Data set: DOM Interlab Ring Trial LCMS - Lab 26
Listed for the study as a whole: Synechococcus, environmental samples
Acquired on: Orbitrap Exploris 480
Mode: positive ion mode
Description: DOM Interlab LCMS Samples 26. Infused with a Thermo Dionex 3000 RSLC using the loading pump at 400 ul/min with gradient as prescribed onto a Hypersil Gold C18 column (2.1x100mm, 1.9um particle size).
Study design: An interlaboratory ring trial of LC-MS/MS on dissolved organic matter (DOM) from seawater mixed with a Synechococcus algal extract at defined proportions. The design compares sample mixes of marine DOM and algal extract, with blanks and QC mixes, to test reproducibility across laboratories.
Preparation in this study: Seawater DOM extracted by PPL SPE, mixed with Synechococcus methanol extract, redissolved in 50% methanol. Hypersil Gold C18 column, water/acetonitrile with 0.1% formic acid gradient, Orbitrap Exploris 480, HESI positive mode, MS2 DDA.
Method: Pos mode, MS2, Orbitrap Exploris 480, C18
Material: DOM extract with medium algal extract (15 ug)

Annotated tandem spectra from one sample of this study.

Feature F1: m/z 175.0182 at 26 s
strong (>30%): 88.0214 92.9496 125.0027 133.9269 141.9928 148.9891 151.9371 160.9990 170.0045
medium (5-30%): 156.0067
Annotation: Not annotated.

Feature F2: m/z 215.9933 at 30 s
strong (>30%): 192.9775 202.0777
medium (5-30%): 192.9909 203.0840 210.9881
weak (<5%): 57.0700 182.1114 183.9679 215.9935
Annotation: Unassigned.

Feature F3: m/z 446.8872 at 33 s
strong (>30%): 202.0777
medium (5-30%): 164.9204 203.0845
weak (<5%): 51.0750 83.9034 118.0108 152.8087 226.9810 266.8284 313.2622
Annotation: Not annotated.
